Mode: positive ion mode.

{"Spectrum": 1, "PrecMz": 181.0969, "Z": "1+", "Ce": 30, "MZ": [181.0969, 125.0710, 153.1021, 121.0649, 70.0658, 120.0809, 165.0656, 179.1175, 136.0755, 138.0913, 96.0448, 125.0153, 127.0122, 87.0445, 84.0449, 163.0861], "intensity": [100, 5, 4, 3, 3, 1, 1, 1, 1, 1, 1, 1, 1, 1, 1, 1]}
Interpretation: Composition C9H13N2O2+; not identified further. Confidence 0.99. It comes off at 2.5 min.

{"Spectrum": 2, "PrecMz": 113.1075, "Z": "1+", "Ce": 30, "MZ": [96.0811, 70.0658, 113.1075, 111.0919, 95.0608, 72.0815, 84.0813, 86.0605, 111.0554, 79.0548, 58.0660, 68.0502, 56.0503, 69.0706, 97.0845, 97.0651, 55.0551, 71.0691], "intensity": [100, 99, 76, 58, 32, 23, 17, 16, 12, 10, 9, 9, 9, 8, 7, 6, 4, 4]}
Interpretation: Composition C6H13N2+; not identified further. Confidence 0.98. It comes off at 3.4 min.

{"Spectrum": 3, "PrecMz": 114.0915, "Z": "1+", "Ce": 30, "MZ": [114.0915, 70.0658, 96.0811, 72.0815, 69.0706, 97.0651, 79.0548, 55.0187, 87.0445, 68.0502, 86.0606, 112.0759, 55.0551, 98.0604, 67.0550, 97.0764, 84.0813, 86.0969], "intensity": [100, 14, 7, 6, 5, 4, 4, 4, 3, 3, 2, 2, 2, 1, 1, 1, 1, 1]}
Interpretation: Composition C6H12NO+; not identified further. Confidence 1.00. It comes off at 2.6 min.

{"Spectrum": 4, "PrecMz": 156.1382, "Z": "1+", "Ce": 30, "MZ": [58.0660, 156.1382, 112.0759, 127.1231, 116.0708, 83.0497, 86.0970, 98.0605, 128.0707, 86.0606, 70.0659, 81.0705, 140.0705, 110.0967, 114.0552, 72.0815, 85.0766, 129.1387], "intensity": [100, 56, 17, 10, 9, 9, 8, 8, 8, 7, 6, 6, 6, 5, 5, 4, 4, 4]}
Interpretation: Composition C9H18NO+; not identified further. May be an in-source fragment. Confidence 0.99. It comes off at 2.4 min.

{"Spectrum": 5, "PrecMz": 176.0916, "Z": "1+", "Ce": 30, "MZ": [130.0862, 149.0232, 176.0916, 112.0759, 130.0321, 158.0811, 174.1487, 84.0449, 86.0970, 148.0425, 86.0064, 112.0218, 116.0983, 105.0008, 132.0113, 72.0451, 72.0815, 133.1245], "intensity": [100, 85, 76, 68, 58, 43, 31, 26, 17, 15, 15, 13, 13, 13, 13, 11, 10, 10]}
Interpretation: C7H14NO4+; most likely C7H13NO4 as [M+H]+. No structure assigned. Confidence 0.96. It comes off at 2.5 min.

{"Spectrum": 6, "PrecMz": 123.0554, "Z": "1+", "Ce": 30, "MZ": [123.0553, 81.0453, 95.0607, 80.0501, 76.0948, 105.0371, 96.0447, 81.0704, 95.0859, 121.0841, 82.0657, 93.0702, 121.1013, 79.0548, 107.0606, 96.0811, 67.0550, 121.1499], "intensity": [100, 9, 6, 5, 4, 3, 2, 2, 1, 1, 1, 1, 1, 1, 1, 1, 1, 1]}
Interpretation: C6H7N2O+; most likely C6H6N2O as [M+H]+. No structure assigned. Confidence 0.94. It comes off at 3.4 min.

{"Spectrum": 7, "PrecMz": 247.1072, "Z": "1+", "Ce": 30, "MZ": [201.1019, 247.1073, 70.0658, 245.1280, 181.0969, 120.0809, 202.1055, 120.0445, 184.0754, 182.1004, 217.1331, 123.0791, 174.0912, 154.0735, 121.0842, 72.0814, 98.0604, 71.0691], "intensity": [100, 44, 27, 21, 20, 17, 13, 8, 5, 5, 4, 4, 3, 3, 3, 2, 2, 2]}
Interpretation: Tentative composition C13H15N2O3+. Confidence 0.81. It comes off at 3.3 min.

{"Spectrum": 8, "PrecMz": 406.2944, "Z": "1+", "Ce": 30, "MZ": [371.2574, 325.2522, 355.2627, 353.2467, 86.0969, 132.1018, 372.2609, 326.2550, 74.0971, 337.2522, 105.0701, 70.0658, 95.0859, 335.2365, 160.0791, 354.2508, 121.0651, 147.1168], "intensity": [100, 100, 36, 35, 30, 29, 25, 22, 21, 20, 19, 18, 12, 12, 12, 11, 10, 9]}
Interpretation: Composition C24H40NO4+; not identified further. Class: Steroids and steroid derivatives. Confidence 0.99. It comes off at 3.2 min.

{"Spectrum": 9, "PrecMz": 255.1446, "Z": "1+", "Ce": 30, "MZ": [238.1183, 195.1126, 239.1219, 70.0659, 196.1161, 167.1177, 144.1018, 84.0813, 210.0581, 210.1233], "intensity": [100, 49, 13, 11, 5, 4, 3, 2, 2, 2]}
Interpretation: C11H19N4O3+; most likely C11H18N4O3 as [M+H]+. No structure assigned. Confidence 0.79. It comes off at 3.0 min.
Candidates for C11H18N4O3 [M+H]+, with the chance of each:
  20% NC(=O)NCCCC1NC(=O)C2CCCN2C1=O (in silico)
  80% none of these

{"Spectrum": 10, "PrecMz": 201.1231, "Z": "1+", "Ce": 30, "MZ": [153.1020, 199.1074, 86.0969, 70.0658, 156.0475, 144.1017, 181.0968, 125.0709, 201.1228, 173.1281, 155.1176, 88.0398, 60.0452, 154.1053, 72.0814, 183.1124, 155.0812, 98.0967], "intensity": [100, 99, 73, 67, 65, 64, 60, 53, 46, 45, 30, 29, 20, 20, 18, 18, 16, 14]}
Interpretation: C9H17N2O3+; most likely C9H16N2O3 as [M+H]+. No structure assigned. Confidence 0.92. It comes off at 2.4 min.

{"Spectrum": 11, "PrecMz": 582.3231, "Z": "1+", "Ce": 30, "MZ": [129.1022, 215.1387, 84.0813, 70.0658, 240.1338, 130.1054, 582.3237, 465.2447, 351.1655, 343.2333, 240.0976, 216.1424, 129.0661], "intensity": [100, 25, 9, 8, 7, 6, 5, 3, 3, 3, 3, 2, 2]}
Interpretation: C26H44N7O8+; most likely C26H43N7O8 as [M+H]+. No structure assigned. Confidence 0.93. It comes off at 2.4 min.
Candidates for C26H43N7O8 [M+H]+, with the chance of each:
  21% CC(C)C(NC(=O)C1CCCN1C(=O)C(CCCCN)NC(=O)C(CCC(N)=O)NC(=O)C1CCC(=O)N1)C(=O)O (in silico)
  79% none of these

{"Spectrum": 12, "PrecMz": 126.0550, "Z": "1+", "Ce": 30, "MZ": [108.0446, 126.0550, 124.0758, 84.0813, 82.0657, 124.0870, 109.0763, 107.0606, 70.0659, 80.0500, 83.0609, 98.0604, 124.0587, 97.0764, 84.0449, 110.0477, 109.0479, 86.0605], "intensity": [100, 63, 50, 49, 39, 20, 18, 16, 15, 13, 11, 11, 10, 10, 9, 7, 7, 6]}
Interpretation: C6H8NO2+; most likely C6H7NO2 as [M+H]+. No structure assigned. Confidence 0.91. It comes off at 3.4 min.

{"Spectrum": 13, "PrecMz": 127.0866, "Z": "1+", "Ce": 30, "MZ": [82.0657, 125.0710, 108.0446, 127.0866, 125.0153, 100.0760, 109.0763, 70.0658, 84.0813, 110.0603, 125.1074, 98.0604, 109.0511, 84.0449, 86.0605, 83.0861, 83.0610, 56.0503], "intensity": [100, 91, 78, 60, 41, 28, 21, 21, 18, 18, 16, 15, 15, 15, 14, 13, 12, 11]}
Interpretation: Composition C6H11N2O+; not identified further. Confidence 0.95. It comes off at 2.9 min.

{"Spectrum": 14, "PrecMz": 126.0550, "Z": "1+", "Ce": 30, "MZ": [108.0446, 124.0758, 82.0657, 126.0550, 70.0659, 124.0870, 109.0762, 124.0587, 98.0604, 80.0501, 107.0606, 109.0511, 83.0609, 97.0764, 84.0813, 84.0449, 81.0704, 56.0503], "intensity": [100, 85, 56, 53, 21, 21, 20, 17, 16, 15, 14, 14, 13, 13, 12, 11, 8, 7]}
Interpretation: C6H8NO2+; most likely C6H7NO2 as [M+H]+. No structure assigned. Confidence 0.91. It comes off at 3.0 min.

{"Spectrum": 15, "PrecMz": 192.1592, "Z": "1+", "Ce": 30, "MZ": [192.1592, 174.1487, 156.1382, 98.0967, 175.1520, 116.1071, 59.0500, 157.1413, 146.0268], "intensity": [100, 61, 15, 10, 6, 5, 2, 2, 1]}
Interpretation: [M+H]+ of Triisopropanolamine (C9H21NO3); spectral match. CC(O)CN(CC(C)O)CC(C)O. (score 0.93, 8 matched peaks). It comes off at 2.5 min.

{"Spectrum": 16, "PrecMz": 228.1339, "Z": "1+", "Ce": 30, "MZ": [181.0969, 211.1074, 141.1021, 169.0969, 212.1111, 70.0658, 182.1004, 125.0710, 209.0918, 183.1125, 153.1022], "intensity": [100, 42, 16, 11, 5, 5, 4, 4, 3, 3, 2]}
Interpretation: C10H18N3O3+; most likely C10H14N2O3 as [M+NH4]+. No structure assigned. Class: Carboxylic acids and derivatives. Confidence 0.88. It comes off at 3.3 min.

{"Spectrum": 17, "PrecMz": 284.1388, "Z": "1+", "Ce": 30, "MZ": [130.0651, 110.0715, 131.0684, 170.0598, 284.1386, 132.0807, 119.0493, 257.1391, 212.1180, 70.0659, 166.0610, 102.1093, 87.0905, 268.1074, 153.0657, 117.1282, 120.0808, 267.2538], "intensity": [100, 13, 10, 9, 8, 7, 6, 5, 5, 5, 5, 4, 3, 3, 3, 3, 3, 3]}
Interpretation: Level 3: C16H17N3O2 | [M+H]+ | cyclo(L-Trp-L-Pro) or isomer | C12CCCN1C(=O)C(Cc1c[nH]c3ccccc13)NC2=O. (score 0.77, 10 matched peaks). It comes off at 2.5 min.

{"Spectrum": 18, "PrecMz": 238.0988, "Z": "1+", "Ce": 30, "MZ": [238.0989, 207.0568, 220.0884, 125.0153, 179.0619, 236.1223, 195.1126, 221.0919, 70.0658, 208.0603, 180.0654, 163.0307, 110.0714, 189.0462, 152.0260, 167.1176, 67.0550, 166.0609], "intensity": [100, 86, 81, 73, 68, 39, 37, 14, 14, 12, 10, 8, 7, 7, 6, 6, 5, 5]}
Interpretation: [M+H]+ of C13H16ClNO: Ketamine, CNC1(c2ccccc2Cl)CCCCC1=O. Confidence 0.95. It comes off at 2.6 min.
Candidates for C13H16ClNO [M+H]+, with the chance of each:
  95% Ketamine, CNC1(c2ccccc2Cl)CCCCC1=O
  5% none of these

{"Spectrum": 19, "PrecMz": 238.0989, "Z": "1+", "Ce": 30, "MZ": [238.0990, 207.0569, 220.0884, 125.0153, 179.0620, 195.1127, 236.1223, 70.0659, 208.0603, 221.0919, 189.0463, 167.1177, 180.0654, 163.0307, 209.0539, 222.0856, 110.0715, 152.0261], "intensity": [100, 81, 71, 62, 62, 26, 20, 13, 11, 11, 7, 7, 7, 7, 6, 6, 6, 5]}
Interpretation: [M+H]+ of C13H16ClNO: Ketamine, CNC1(c2ccccc2Cl)CCCCC1=O. Confidence 0.96. It comes off at 3.0 min.
Candidates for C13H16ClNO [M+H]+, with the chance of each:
  96% Ketamine, CNC1(c2ccccc2Cl)CCCCC1=O
  4% none of these

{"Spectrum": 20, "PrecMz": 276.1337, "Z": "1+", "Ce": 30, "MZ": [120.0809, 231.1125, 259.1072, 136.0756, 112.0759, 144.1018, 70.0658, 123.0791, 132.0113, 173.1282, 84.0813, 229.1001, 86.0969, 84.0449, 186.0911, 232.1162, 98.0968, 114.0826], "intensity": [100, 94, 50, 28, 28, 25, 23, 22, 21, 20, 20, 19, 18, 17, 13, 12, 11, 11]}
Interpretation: Tentative composition C14H18N3O3+. Confidence 0.79. It comes off at 2.5 min.

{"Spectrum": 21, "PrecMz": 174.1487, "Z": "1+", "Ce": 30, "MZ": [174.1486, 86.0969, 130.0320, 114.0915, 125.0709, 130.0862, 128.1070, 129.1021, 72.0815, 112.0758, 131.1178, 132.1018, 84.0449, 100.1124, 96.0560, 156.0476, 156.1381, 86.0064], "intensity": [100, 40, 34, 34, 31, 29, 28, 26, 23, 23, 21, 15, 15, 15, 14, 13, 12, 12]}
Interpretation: Composition C9H20NO2+; not identified further. Confidence 0.97. It comes off at 2.8 min.

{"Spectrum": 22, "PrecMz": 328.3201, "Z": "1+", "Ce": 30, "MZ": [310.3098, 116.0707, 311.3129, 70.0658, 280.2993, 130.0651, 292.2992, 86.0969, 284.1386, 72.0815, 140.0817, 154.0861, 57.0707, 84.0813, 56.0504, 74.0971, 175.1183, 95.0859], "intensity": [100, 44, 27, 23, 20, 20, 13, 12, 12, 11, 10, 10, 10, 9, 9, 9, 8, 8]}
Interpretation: C20H42NO2+; most likely C20H41NO2 as [M+H]+. No structure assigned. Confidence 0.94. It comes off at 2.7 min.

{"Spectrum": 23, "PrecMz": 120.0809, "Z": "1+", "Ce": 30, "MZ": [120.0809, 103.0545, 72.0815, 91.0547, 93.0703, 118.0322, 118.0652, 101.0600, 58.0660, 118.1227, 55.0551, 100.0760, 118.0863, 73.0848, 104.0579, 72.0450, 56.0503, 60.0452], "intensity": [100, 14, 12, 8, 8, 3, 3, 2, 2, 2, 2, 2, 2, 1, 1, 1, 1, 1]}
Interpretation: Composition C8H10N+; not identified further. Confidence 0.99. It comes off at 2.9 min.

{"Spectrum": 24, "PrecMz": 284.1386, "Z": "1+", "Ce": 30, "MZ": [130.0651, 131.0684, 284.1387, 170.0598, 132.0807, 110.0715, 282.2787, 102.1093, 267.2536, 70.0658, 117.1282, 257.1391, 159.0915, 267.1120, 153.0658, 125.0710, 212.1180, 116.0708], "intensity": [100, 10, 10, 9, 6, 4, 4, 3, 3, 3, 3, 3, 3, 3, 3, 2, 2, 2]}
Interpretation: Putatively cyclo(L-Trp-L-Pro) (C16H17N3O2, [M+H]+): O=C1NC(Cc2c[nH]c3ccccc23)C(=O)N2CCCC12. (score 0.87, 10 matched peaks). It comes off at 2.8 min.

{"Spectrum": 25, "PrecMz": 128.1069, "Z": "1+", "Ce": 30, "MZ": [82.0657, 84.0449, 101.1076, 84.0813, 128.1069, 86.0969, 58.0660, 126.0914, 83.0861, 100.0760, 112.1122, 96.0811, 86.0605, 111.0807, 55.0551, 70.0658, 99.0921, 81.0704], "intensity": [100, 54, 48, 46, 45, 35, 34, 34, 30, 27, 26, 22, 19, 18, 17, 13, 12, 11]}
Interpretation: Composition C7H14NO+; not identified further. Confidence 0.98. It comes off at 2.5 min.

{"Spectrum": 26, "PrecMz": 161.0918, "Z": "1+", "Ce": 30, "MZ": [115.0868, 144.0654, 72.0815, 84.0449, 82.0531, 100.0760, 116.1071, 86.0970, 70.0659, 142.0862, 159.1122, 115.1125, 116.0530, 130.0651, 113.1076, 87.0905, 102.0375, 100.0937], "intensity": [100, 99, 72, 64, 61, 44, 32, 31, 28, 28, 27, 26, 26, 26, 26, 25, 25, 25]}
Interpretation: Composition C6H13N2O3+; not identified further. Confidence 0.97. It comes off at 3.4 min.

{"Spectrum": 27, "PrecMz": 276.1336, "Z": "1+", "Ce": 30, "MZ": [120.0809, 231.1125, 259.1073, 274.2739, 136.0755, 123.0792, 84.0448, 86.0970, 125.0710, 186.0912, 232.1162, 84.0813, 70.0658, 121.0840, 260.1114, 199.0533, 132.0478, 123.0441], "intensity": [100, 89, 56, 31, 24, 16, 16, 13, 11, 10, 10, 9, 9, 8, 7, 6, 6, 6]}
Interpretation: Tentative composition C14H18N3O3+. Confidence 0.79. It comes off at 2.9 min.

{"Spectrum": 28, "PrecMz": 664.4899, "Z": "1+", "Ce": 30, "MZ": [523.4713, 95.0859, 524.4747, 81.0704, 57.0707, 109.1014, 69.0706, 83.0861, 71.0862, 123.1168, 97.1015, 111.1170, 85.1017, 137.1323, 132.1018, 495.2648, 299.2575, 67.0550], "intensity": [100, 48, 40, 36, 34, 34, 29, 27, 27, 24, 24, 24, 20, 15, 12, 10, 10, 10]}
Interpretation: Level 3: PE 30:0 | C35H70NO8P | [M+H]+. It comes off at 3.4 min.

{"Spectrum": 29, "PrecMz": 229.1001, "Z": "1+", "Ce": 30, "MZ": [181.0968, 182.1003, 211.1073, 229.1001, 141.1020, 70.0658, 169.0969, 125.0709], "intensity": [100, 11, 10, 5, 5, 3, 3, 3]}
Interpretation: Composition C10H17N2O2S+; not identified further. Confidence 1.00. It comes off at 2.5 min.

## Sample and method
Sample origin: Mus musculus gut microbiota
Instrument: Thermo Q Exactive Orbitrap
Dose: 4 g/L
Time: 24 h
Method: HILIC positive mode
Material: culture medium of fecal microbiota
Treatment: 13C-cellulose
Sample: matrix: Media
Project: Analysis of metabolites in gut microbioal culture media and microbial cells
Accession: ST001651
